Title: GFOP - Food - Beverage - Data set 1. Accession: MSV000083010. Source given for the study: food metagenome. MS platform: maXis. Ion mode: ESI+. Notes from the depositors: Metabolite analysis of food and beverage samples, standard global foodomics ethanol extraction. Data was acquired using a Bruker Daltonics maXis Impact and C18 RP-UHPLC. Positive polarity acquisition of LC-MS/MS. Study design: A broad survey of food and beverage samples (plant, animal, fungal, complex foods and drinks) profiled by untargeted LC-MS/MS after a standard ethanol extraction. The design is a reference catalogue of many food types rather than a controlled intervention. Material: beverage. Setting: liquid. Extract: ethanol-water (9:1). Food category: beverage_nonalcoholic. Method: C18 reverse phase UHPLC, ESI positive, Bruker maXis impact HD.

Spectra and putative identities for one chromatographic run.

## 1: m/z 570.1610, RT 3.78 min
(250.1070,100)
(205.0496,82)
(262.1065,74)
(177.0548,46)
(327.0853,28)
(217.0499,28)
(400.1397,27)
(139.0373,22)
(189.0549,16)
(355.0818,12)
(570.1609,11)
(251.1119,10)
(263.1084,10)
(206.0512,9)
C28H27NO12, seen as [M+H]+. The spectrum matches Purines V-VIII gallate, CCN1C(=O)CCC1c1c(O)cc(O)c2c1OC(c1cc(O)c(O)c(O)c1)C(OC(=O)c1cc(O)c(O)c(O)c1)C2 (MSI level 2). Regioisomers cannot be ruled out by MS2.
Peak formulas, by exact mass: m/z 177.0548 C10H9O3+; m/z 189.0549 C11H9O3+; m/z 205.0496 C11H9O4+; m/z 217.0499 C12H9O4+; m/z 250.1070 C13H16NO4+; m/z 262.1065 C14H16NO4+; m/z 327.0853 C18H15O6+; m/z 355.0818 C19H15O7+; m/z 400.1397 C21H22NO7+; m/z 570.1609 C28H28NO12+ (precursor)

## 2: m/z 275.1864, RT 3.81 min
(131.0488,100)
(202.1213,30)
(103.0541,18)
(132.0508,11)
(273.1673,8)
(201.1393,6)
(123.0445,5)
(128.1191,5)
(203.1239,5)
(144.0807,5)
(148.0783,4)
Likely formula C15H22N4O ([M+H]+, ion C15H23N4O+). Estimated probability 0.94.
Peak formulas, by exact mass: m/z 103.0541 C8H7+; m/z 131.0488 C9H7O+; m/z 144.0807 C10H10N+; m/z 201.1393 C13H17N2+ (loss of C2H6N2O); m/z 202.1213 C11H14N4+•
Possible structures for C15H22N4O [M+H]+ (probability): CNC(=N)NCCCCNC(=O)C=Cc1ccccc1 (in silico) (0.22); not listed (0.78)

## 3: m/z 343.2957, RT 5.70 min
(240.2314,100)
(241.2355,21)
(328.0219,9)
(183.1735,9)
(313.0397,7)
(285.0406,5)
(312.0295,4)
Ion formula C19H39N2O3+; adduct and structure open. Class: Carboxylic acids and derivatives. Estimated probability 1.00.
Peak formulas, by exact mass: m/z 183.1735 C12H23O+; m/z 240.2314 C15H30NO+

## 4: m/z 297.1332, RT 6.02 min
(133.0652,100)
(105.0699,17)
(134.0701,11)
Likely formula C15H20O6 ([M+H]+, ion C15H21O6+). Estimated probability 0.91.
Peak formulas, by exact mass: m/z 105.0699 C8H9+; m/z 133.0652 C9H9O+

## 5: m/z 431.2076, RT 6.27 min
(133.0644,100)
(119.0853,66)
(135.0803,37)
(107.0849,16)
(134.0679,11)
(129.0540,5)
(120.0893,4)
Best ion formula, uncertain: C24H31O7+. Estimated probability 0.58.
Peak formulas, by exact mass: m/z 107.0849 C8H11+; m/z 119.0853 C9H11+; m/z 129.0540 C6H9O3+; m/z 133.0644 C9H9O+; m/z 135.0803 C9H11O+

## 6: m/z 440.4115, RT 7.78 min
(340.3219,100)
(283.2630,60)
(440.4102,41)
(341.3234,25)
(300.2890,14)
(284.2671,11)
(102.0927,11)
Likely formula C27H53NO3 ([M+H]+, ion C27H54NO3+). Estimated probability 0.94.
Peak formulas, by exact mass: m/z 283.2630 C18H35O2+; m/z 300.2890 C18H38NO2+; m/z 340.3219 C21H42NO2+; m/z 440.4102 C27H54NO3+ (precursor)
Possible structures for C27H53NO3 [M+H]+ (probability): CCCCCCCCCCCCCCCC(=O)OCCN1C(C)(C)CC(O)CC1(C)C (in silico) (0.20); not listed (0.80)

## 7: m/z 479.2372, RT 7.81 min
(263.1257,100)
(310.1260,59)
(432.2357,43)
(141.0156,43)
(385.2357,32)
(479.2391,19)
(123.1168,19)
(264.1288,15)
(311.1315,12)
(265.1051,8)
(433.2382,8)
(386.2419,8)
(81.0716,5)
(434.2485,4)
Likely formula C22H36N2O8 ([M+Na]+, ion C22H36N2NaO8+). Class: Prenol lipids. Estimated probability 0.91.
Peak formulas, by exact mass: m/z 123.1168 C9H15+; m/z 141.0156 C4H6NaO4+; m/z 263.1257 C13H20NaO4+; m/z 265.1051 C12H18NaO5+; m/z 310.1260 C13H21NNaO6+; m/z 479.2391 C22H36N2NaO8+ (precursor)

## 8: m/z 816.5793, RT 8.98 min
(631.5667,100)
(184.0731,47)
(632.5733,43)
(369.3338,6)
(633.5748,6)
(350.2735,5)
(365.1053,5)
Likely formula C44H82NO10P ([M+H]+, ion C44H83NO10P+). Class: Glycerophospholipids. Estimated probability 0.95.
Peak formulas, by exact mass: m/z 184.0731 C5H15NO4P+; m/z 631.5667 C41H75O4+; m/z 632.5733 C37H79NO4P+

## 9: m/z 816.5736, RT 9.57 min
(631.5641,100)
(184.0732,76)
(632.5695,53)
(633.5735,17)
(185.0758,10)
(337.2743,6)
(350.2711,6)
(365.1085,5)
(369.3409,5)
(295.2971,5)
Fragments are those of a phosphatidylserine. Mass fits PS 38:2, C44H82NO10P, as [M+H]+. Sum composition; the individual chains are not resolved.
Peak formulas, by exact mass: m/z 337.2743 C21H37O3+; m/z 631.5641 C41H75O4+

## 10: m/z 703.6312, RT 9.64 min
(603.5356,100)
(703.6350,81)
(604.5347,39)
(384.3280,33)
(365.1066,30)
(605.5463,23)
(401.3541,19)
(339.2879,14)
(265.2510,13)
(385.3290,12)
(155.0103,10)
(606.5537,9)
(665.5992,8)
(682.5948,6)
Likely formula C42H84N2O4 ([M+Na]+, ion C42H84N2NaO4+). Another ion of the same compound would help confirm this. Estimated probability 0.92.
Peak formulas, by exact mass: m/z 265.2510 C16H34NaO+; m/z 605.5463 C37H74NaO4+ (loss of C5H10N2); m/z 703.6350 C42H84N2NaO4+ (precursor)

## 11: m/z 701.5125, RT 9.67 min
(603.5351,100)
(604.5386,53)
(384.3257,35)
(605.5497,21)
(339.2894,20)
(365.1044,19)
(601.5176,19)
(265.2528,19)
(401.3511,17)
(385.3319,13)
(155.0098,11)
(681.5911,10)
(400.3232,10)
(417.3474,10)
Likely formula C39H73O8P ([M+H]+, ion C39H74O8P+). Class: Glycerophospholipids. Estimated probability 0.93.
Peak formulas, by exact mass: m/z 155.0098 C3H8O5P+; m/z 265.2528 C18H33O+; m/z 339.2894 C21H39O3+; m/z 417.3474 C24H50O3P+; m/z 601.5176 C39H69O4+ (loss of H5O4P); m/z 603.5351 C39H71O4+ (loss of H3PO4); m/z 605.5497 C39H73O4+ (loss of HO4P)

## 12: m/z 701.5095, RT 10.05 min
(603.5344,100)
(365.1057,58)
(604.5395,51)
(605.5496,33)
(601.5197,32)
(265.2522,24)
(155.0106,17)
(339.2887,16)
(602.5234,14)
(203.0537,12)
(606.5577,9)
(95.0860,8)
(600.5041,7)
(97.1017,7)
Likely formula C39H73O8P ([M+H]+, ion C39H74O8P+). Class: Glycerophospholipids. Estimated probability 0.95.
Peak formulas, by exact mass: m/z 95.0860 C7H11+; m/z 97.1017 C7H13+; m/z 155.0106 C3H8O5P+; m/z 265.2522 C18H33O+; m/z 339.2887 C21H39O3+; m/z 601.5197 C39H69O4+ (loss of H5O4P); m/z 603.5344 C39H71O4+ (loss of H3PO4); m/z 605.5496 C39H73O4+ (loss of HO4P)

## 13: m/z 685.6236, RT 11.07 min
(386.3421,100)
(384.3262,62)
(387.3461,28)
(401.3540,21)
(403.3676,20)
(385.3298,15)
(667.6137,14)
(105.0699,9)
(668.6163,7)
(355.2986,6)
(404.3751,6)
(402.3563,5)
Best ion formula, uncertain: C44H81N2O3+. Estimated probability 0.59.
Peak formulas, by exact mass: m/z 105.0699 C8H9+; m/z 355.2986 C25H39O+; m/z 384.3262 C26H42NO+; m/z 386.3421 C26H44NO+; m/z 401.3540 C26H45N2O+; m/z 403.3676 C26H47N2O+; m/z 667.6137 C44H79N2O2+ (loss of H2O)
Possible structures for C44H80N2O3 [M+H]+ (probability): CCCCCCCCCCCCCCCCCC(=O)NCc1cccc(CNC(=O)CCCCCCCCCCC(O)CCCCCC)c1 (0.26); not listed (0.74)

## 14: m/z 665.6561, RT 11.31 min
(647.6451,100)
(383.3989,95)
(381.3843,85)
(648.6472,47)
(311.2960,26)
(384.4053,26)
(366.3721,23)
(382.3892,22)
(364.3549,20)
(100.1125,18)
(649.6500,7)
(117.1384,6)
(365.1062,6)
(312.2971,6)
Likely formula C42H84N2O3 ([M+H]+, ion C42H85N2O3+). Class: Fatty Acyls. Estimated probability 0.99.
Peak formulas, by exact mass: m/z 100.1125 C6H14N+; m/z 117.1384 C6H17N2+; m/z 366.3721 C24H48NO+; m/z 381.3843 C24H49N2O+; m/z 383.3989 C24H51N2O+; m/z 647.6451 C42H83N2O2+ (loss of H2O)
Possible structures for C42H84N2O3 [M+H]+ (probability): CCCCCCCCCCCCCCCCCC(=O)NCCCCCCNC(=O)CCCCCCCCCCC(O)CCCCCC (in silico) (0.19); not listed (0.81)
